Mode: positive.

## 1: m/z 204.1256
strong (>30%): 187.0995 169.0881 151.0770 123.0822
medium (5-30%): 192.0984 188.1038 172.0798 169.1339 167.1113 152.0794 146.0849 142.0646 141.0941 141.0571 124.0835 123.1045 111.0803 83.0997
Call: Likely formula C9H14O4 ([M+NH4]+, ion C9H18NO4+). RT = 130 s.
Chance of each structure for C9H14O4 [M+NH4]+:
- 5-(2-Methylpropyl)tetrahydro-2-oxo-3-furancarboxylic acid, CC(C)CC1CC(C(=O)O)C(=O)O1 (0.12)
- 5-Butyltetrahydro-2-oxo-3-furancarboxylic acid, CCCCC1CC(C(=O)O)C(=O)O1 (0.05)
- 3-(Carboxymethyl)-2,2-dimethylcyclobutanecarboxylic acid, CC1(C)C(CC(=O)O)CC1C(=O)O (0.03)
- 4-butyl-5-oxooxolane-2-carboxylic acid, CCCCC1CC(C(=O)O)OC1=O (0.03)
- something else (0.77)
Fragment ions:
- 187.0995 C9H15O4+
- 169.0881 C9H13O3+
- 151.0770 C9H11O2+
- 141.0571 C7H9O3+
- 123.0822 C8H11O+
- 111.0803 C7H11O+

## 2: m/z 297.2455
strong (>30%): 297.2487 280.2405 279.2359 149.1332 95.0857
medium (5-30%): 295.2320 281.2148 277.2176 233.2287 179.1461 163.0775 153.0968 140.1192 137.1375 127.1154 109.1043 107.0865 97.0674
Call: Ion formula C18H33O3+; adduct and structure open. RT = 316 s.
Fragment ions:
- 281.2148 C17H29O3+
- 279.2359 C18H31O2+
- 233.2287 C17H29+
- 179.1461 C12H19O+
- 149.1332 C11H17+
- 107.0865 C8H11+
- 95.0857 C7H11+

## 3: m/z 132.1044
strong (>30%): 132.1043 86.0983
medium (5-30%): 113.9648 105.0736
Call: Likely formula C6H13NO2 ([M+H]+, ion C6H14NO2+). Class: Carboxylic acids and derivatives. RT = 338 s.
Chance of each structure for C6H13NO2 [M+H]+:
- Leucine, CC(C)CC(N)C(=O)O (0.12)
- Isoleucine, CCC(C)C(N)C(=O)O (0.04)
- something else (0.84)
Fragment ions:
- 132.1043 precursor
- 86.0983 C5H12N+

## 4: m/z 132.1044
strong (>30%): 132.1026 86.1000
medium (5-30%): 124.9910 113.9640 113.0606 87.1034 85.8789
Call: Unassigned. RT = 354 s

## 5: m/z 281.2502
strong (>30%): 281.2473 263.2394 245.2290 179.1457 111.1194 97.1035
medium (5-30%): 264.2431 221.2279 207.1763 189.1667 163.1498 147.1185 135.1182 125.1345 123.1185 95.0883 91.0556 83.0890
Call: Ion formula C18H33O2+; adduct and structure open. Class: Fatty Acyls. RT = 366 s.
Fragment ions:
- 281.2473 precursor
- 263.2394 C18H31O+
- 245.2290 C18H29+
- 221.2279 C16H29+
- 207.1763 C14H23O+
- 179.1457 C12H19O+
- 163.1498 C12H19+
- 147.1185 C11H15+
- 135.1182 C10H15+
- 125.1345 C9H17+
- 123.1185 C9H15+
- 111.1194 C8H15+
- 97.1035 C7H13+
- 91.0556 C7H7+

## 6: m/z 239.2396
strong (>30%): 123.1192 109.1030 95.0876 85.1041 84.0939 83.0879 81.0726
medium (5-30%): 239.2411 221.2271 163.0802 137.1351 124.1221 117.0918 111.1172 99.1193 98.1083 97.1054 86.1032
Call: Ion formula C16H31O+; adduct and structure open. RT = 459 s.
Fragment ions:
- 239.2411 precursor
- 221.2271 C16H29+
- 137.1351 C10H17+
- 123.1192 C9H15+
- 111.1172 C8H15+
- 109.1030 C8H13+
- 99.1193 C7H15+
- 95.0876 C7H11+
- 83.0879 C6H11+

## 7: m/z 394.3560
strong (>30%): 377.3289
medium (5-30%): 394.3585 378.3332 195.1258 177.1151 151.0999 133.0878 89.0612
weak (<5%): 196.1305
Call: Likely formula C21H44O5 ([M+NH4]+, ion C21H48NO5+). RT = 411 s.
Chance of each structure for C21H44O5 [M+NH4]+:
- 2-[2-[2-(2-tridecoxyethoxy)ethoxy]ethoxy]ethanol, CCCCCCCCCCCCCOCCOCCOCCOCCO (0.24)
- 2-[2-[2-[2-(11-methyldodecoxy)ethoxy]ethoxy]ethoxy]ethanol, CC(C)CCCCCCCCCCOCCOCCOCCOCCO (0.10)
- CCCCCCCCCC(C)CCOCCOCCOCCOCCO (in silico) (0.03)
- something else (0.63)
Fragment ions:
- 394.3585 precursor
- 377.3289 C21H45O5+
- 195.1258 C8H19O5+
- 177.1151 C8H17O4+

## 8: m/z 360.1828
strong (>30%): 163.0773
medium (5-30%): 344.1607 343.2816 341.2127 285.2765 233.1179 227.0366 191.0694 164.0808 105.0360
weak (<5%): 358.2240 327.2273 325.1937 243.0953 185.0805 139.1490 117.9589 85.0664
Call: Ion formula C20H26NO5+; adduct and structure open. RT = 492 s.
Fragment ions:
- 233.1179 C14H17O3+
- 185.0805 C9H13O4+
- 163.0773 C10H11O2+
- 139.1490 C10H19+
- 105.0360 C7H5O+
- 85.0664 C5H9O+

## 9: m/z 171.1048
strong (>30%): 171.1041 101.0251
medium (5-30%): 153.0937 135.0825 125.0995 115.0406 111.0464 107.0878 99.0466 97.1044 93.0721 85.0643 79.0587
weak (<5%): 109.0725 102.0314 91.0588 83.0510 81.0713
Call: Likely formula C9H14O3 ([M+H]+, ion C9H15O3+). RT = 243 s.
Fragment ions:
- 171.1041 precursor
- 153.0937 C9H13O2+
- 135.0825 C9H11O+
- 115.0406 C5H7O3+
- 111.0464 C6H7O2+
- 107.0878 C8H11+
- 101.0251 C4H5O3+
- 99.0466 C5H7O2+
- 93.0721 C7H9+
- 85.0643 C5H9O+
- 83.0510 C5H7O+
- 81.0713 C6H9+

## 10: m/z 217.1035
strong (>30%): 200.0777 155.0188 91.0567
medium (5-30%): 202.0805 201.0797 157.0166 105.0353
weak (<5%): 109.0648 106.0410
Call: Likely formula C9H13NO2S ([M+NH4]+, ion C9H17N2O2S+). RT = 225 s.
Chance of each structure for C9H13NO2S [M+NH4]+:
- N1,N1,4-trimethylbenzene-1-sulfonamide, Cc1ccc(S(=O)(=O)N(C)C)cc1 (0.10)
- Ethyl tosylamide, CCNS(=O)(=O)c1ccc(C)cc1 (0.04)
- something else (0.86)
Fragment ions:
- 200.0777 C9H14NO2S+
- 109.0648 C7H9O+
- 105.0353 C7H5O+

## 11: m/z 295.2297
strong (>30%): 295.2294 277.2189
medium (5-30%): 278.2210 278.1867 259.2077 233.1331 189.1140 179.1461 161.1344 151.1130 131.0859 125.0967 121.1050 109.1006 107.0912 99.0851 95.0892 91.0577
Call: Ion formula C18H31O3+; adduct and structure open. RT = 252 s.
Fragment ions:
- 295.2294 precursor
- 277.2189 C18H29O2+
- 259.2077 C18H27O+
- 179.1461 C12H19O+
- 161.1344 C12H17+
- 151.1130 C10H15O+
- 131.0859 C10H11+
- 125.0967 C8H13O+
- 109.1006 C8H13+

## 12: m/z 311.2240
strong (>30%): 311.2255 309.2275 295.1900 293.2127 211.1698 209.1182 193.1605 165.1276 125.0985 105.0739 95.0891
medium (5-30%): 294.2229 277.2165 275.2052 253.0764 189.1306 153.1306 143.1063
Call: Ion formula C18H31O4+; adduct and structure open. RT = 228 s.
Fragment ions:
- 311.2255 precursor
- 295.1900 C17H27O4+
- 293.2127 C18H29O3+
- 275.2052 C18H27O2+
- 211.1698 C13H23O2+
- 209.1182 C12H17O3+
- 193.1605 C13H21O+
- 165.1276 C11H17O+
- 143.1063 C8H15O2+
- 125.0985 C8H13O+

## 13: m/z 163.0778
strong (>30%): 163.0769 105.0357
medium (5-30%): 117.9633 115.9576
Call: Ion formula C10H11O2+; adduct and structure open. Possibly formed in the source. RT = 515 s.
Fragment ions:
- 163.0769 precursor
- 105.0357 C7H5O+

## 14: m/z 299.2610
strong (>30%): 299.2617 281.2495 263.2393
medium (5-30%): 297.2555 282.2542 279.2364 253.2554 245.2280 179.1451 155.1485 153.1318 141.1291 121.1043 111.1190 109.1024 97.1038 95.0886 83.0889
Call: Ion formula C18H35O3+; adduct and structure open. RT = 338 s.
Chance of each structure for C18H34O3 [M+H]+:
- 9-Oxooctadecanoic acid, CCCCCCCCCC(=O)CCCCCCCC(=O)O (0.06)
- FA 18:1+1O, CCCCCCCCC1OC1CCCCCCCC(=O)O (0.04)
- 10-Oxooctadecanoic acid, CCCCCCCCC(=O)CCCCCCCCC(=O)O (0.03)
- something else (0.87)
Fragment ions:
- 281.2495 C18H33O2+
- 263.2393 C18H31O+
- 253.2554 C17H33O+
- 245.2280 C18H29+
- 141.1291 C9H17O+
- 111.1190 C8H15+
- 109.1024 C8H13+

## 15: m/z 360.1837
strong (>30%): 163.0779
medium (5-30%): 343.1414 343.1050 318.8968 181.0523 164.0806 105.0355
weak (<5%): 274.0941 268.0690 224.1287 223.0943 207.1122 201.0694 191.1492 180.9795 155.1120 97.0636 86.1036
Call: Ion formula C20H26NO5+; adduct and structure open. RT = 120 s.
Fragment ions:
- 224.1287 C12H18NO3+
- 181.0523 C9H9O4+
- 163.0779 C10H11O2+
- 105.0355 C7H5O+

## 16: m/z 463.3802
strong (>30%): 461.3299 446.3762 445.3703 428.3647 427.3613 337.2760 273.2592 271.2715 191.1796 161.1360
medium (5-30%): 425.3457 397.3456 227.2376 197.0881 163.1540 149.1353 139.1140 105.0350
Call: Tentative composition C29H51O4+. RT = 476 s.
Fragment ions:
- 445.3703 C29H49O3+
- 427.3613 C29H47O2+
- 337.2760 C21H37O3+
- 273.2592 C20H33+
- 227.2376 C15H31O+
- 191.1796 C14H23+
- 149.1353 C11H17+
- 139.1140 C9H15O+
- 105.0350 C7H5O+

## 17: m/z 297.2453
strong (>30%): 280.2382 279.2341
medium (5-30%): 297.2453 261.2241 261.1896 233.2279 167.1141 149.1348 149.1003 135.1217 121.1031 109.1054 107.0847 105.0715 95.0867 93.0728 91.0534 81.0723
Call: Ion formula C18H33O3+; adduct and structure open. RT = 294 s.
Fragment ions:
- 297.2453 precursor
- 279.2341 C18H31O2+
- 261.2241 C18H29O+
- 233.2279 C17H29+
- 149.1348 C11H17+
- 121.1031 C9H13+
- 105.0715 C8H9+
- 95.0867 C7H11+
- 91.0534 C7H7+

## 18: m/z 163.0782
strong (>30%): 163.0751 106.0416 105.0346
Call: Ion formula C10H11O2+; adduct and structure open. RT = 457 s.
Chance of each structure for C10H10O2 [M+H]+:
- Benzoylacetone, CC(=O)CC(=O)c1ccccc1 (0.31)
- Allyl benzoate, C=CCOC(=O)c1ccccc1 (0.14)
- something else (0.55)
Fragment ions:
- 163.0751 precursor
- 105.0346 C7H5O+

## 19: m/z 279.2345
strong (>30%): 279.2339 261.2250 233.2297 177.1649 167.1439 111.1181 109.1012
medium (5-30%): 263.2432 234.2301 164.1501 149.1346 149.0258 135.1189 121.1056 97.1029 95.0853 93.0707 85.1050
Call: Ion formula C18H31O2+; adduct and structure open. RT = 390 s.
Fragment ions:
- 279.2339 precursor
- 261.2250 C18H29O+
- 233.2297 C17H29+
- 177.1649 C13H21+
- 167.1439 C11H19O+
- 149.1346 C11H17+
- 135.1189 C10H15+
- 111.1181 C8H15+
- 109.1012 C8H13+
- 97.1029 C7H13+
- 95.0853 C7H11+
- 93.0707 C7H9+

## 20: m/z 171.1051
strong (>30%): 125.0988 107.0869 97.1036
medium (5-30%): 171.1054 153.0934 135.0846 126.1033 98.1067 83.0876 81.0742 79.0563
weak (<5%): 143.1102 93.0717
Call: Ion formula C9H15O3+; adduct and structure open. RT = 185 s.
Chance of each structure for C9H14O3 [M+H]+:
- 3-butyl-3-methyloxolane-2,5-dione, CCCCC1(C)CC(=O)OC1=O (0.05)
- 3,3,4,4-tetramethyloxane-2,6-dione, CC1(C)CC(=O)OC(=O)C1(C)C (0.05)
- 3-methyl-3-propyloxane-2,6-dione, CCCC1(C)CCC(=O)OC1=O (0.03)
- something else (0.87)
Fragment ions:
- 153.0934 C9H13O2+
- 125.0988 C8H13O+
- 107.0869 C8H11+
- 97.1036 C7H13+
- 93.0717 C7H9+
- 83.0876 C6H11+
- 79.0563 C6H7+

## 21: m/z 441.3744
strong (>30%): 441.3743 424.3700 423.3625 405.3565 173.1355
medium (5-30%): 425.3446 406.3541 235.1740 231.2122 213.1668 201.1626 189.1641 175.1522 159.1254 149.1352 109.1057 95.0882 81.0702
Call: Ion formula C30H49O2+; adduct and structure open. RT = 458 s.
Chance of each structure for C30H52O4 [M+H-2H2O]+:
- Protopanaxatriol, CC(C)=CCCC(C)(O)C1CCC2(C)C1C(O)CC1C3(C)CCC(O)C(C)(C)C3C(O)CC12C (0.30)
- something else (0.70)
Fragment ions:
- 441.3743 precursor
- 425.3446 C29H45O2+
- 423.3625 C30H47O+
- 405.3565 C30H45+
- 231.2122 C17H27+
- 213.1668 C16H21+
- 189.1641 C14H21+
- 173.1355 C13H17+
- 149.1352 C11H17+
- 81.0702 C6H9+

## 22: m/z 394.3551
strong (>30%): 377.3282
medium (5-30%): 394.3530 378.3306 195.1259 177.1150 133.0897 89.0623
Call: Likely formula C21H44O5 ([M+NH4]+, ion C21H48NO5+). Class: Organooxygen compounds. RT = 412 s.
Chance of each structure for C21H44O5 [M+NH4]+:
- 2-[2-[2-(2-tridecoxyethoxy)ethoxy]ethoxy]ethanol, CCCCCCCCCCCCCOCCOCCOCCOCCO (0.24)
- 2-[2-[2-[2-(11-methyldodecoxy)ethoxy]ethoxy]ethoxy]ethanol, CC(C)CCCCCCCCCCOCCOCCOCCOCCO (0.10)
- CCCCCCCCCC(C)CCOCCOCCOCCOCCO (in silico) (0.03)
- something else (0.63)
Fragment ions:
- 394.3530 precursor
- 377.3282 C21H45O5+
- 195.1259 C8H19O5+

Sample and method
Organism: Homo sapiens
MS platform: maXis
Preparation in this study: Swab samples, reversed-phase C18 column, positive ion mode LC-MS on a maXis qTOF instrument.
Material: swab, nose
Method: C18 column, positive mode, maXis
Dataset: Surferbiome Morocco
